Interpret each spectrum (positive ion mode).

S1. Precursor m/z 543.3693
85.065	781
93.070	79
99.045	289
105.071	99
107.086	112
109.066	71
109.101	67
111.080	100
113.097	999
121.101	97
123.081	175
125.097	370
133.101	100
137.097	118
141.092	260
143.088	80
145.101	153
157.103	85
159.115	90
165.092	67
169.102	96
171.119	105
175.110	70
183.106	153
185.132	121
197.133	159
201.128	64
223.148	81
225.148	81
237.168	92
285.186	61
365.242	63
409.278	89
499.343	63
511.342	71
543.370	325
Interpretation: Ion formula C33H51O6+; adduct and structure open. Confidence 0.93. tR 8.5 min.
Assigned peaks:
  543.370: precursor
  499.343: C31H47O5+
  285.186: C19H25O2+
  197.133: C15H17+
  169.102: C13H13+
  165.092: C10H13O2+
  157.103: C12H13+
  145.101: C11H13+
  141.092: C8H13O2+
  137.097: C9H13O+
  133.101: C10H13+
  125.097: C8H13O+
  123.081: C8H11O+
  121.101: C9H13+
  113.097: C7H13O+
  111.080: C7H11O+
  109.101: C8H13+
  109.066: C7H9O+
  107.086: C8H11+
  105.071: C8H9+
  99.045: C5H7O2+
  93.070: C7H9+
  85.065: C5H9O+

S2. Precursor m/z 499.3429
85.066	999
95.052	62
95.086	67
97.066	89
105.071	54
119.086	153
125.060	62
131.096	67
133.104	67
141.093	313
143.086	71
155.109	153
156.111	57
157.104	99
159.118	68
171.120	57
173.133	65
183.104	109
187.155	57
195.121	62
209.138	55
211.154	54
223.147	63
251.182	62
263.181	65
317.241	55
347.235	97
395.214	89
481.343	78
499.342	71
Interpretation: Ion formula C31H47O5+; adduct and structure open. Confidence 0.96. tR 8.6 min.
Assigned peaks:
  499.342: precursor
  263.181: C20H23+
  251.182: C19H23+
  173.133: C13H17+
  159.118: C12H15+
  143.086: C11H11+
  125.060: C7H9O2+
  119.086: C9H11+
  105.071: C8H9+
  97.066: C6H9O+
  95.086: C7H11+
  85.066: C5H9O+

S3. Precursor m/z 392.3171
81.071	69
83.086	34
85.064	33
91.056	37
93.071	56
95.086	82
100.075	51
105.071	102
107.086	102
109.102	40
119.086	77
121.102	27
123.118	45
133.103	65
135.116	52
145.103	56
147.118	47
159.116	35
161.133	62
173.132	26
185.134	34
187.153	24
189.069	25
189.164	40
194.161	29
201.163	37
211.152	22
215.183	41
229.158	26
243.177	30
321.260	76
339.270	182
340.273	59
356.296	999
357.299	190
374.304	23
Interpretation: Ion formula C24H42NO3+; adduct and structure open. Likely class: Steroids and steroid derivatives. Confidence 1.00. tR 8.6 min.
Assigned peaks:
  356.296: C24H38NO+
  339.270: C24H35O+
  321.260: C24H33+
  161.133: C12H17+
  147.118: C11H15+
  145.103: C11H13+
  133.103: C10H13+
  123.118: C9H15+
  119.086: C9H11+
  107.086: C8H11+
  105.071: C8H9+
  100.075: C5H10NO+
  95.086: C7H11+
  93.071: C7H9+
  81.071: C6H9+

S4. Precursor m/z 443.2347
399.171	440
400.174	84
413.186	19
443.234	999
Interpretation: Ion formula C28H31N2O3+; adduct and structure open. Likely class: Benzopyrans. Confidence 1.00. tR 8.6 min.
Assigned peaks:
  443.234: precursor
  399.171: C25H23N2O3+

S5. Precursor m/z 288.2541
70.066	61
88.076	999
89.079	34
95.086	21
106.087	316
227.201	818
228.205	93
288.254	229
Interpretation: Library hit: Lauryl diethanolamide; C16H33NO3; [M+H]+; CCCCCCCCCCCC(=O)N(CCO)CCO. The spectrum does not place double bonds or branches. Class: Fatty Acyls. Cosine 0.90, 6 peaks. tR 8.6 min.
Assigned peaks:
  288.254: precursor
  227.201: C14H27O2+
  106.087: C4H12NO2+
  95.086: C7H11+
  88.076: C4H10NO+
  70.066: C4H8N+

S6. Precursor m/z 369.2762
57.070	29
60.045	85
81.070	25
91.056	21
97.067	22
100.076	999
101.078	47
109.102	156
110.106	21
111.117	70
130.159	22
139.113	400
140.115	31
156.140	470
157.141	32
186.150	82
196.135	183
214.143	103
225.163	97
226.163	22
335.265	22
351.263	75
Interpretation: Ion formula C20H37N2O4+; adduct and structure open. Confidence 0.97. tR 8.7 min.
Assigned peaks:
  196.135: C11H18NO2+
  186.150: C10H20NO2+
  156.140: C9H18NO+
  139.113: C9H15O+
  111.117: C8H15+
  109.102: C8H13+
  100.076: C5H10NO+
  60.045: C2H6NO+

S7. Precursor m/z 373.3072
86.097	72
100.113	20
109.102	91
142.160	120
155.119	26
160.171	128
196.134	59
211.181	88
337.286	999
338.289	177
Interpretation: Ion C20H41N2O4+, likely [M+H]+ of C20H40N2O4; structure open. Likely class: Carboxylic acids and derivatives. Confidence 0.97. tR 8.7 min.
Assigned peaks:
  337.286: C20H37N2O2+
  211.181: C12H23N2O+
  196.134: C11H18NO2+
  160.171: C9H22NO+
  142.160: C9H20N+
  109.102: C8H13+
  86.097: C5H12N+
Candidates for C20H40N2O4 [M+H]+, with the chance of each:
  0.15 CC(C)CCCCC(=O)NC(CO)C(=O)NC(CC(C)C)C(O)C(C)C (in silico)
  0.85 not listed

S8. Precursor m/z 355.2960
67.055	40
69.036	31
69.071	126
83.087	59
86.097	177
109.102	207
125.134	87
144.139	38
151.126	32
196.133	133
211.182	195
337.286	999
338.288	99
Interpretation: Ion C20H39N2O3+, likely [M+H]+ of C20H38N2O3; structure open. Confidence 0.88. tR 8.7 min.
Assigned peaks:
  337.286: C20H37N2O2+
  211.182: C12H23N2O+
  125.134: C9H17+
  109.102: C8H13+
  86.097: C5H12N+
  69.071: C5H9+
  67.055: C5H7+

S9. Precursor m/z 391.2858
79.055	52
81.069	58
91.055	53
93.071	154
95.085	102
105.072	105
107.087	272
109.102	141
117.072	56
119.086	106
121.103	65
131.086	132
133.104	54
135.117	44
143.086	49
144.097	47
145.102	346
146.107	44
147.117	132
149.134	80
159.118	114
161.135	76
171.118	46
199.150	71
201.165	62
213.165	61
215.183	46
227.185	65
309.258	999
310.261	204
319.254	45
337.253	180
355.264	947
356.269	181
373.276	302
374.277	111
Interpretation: Level 2: 12-Ketolithocholic acid | C24H38O4 | [M+H]+ | CC(CCC(=O)O)C1CCC2C3CCC4CC(O)CCC4(C)C3CC(=O)C12C. Belongs to Steroids and steroid derivatives. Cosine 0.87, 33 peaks. tR 8.7 min.
Assigned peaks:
  373.276: C24H37O3+
  355.264: C24H35O2+
  337.253: C24H33O+
  213.165: C16H21+
  201.165: C15H21+
  199.150: C15H19+
  171.118: C13H15+
  159.118: C12H15+
  147.117: C11H15+
  145.102: C11H13+
  135.117: C10H15+
  131.086: C10H11+
  119.086: C9H11+
  109.102: C8H13+
  107.087: C8H11+
  95.085: C7H11+
  93.071: C7H9+
  81.069: C6H9+

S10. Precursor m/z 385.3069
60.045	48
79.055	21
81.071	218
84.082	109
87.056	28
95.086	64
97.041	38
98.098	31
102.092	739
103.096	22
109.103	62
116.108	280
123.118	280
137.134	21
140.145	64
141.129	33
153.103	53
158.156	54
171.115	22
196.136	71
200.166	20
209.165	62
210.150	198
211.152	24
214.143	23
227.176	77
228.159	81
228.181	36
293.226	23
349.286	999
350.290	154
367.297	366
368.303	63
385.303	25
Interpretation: Ion C21H41N2O4+, likely [M+H]+ of C21H40N2O4; structure open. Confidence 0.97. tR 8.8 min.
Assigned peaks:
  367.297: C21H39N2O3+
  349.286: C21H37N2O2+
  227.176: C12H23N2O2+
  210.150: C12H20NO2+
  158.156: C9H20NO+
  153.103: C8H13N2O+
  123.118: C9H15+
  116.108: C6H14NO+
  102.092: C5H12NO+
  95.086: C7H11+
  84.082: C5H10N+
  81.071: C6H9+
  60.045: C2H6NO+

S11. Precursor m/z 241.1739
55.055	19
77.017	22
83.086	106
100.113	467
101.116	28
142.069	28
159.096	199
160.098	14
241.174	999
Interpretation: Level 2: N,N'-Dicyclohexylthiourea | C13H24N2S | [M+H]+ | C1CCCC(NC(=S)NC2CCCCC2)C1. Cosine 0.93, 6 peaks. tR 8.8 min.
Assigned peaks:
  241.174: precursor
  159.096: C7H15N2S+ from *NC(=S)NC1CCCCC1
  100.113: C6H14N+ from *NC1CCCCC1
  83.086: C6H11+ from *C1CCCCC1
  55.055: C4H7+

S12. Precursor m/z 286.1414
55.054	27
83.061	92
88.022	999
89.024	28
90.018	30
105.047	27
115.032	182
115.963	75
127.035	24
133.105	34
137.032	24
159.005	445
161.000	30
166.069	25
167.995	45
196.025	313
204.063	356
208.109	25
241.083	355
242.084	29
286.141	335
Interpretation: Ion C13H24N3S2+, likely [M+H]+ of C13H23N3S2; structure open. Confidence 0.90. tR 8.9 min.
Assigned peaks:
  286.141: precursor
  241.083: C11H17N2S2+
  204.063: C7H14N3S2+
  159.005: C5H7N2S2+
  115.963: C3H2NS2+
  115.032: C4H7N2S+
  88.022: C3H6NS+
  83.061: C4H7N2+
Candidates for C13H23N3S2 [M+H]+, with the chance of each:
  0.19 CN(C)C(=S)C(=NC1CCCCC1)C(=S)N(C)C (in silico)
  0.81 not listed

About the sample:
Sample origin: Streptomyces sp. BRA-346
Acquired on: ESI-qQTOF Impact II
Sample: treatment: procaine; dose: 100 uM; method: positive mode UPLC-MS/MS; extract: ethyl acetate crude extract
Study: Streptomyces sp. BRA-346 ChemicalElicitation Sup
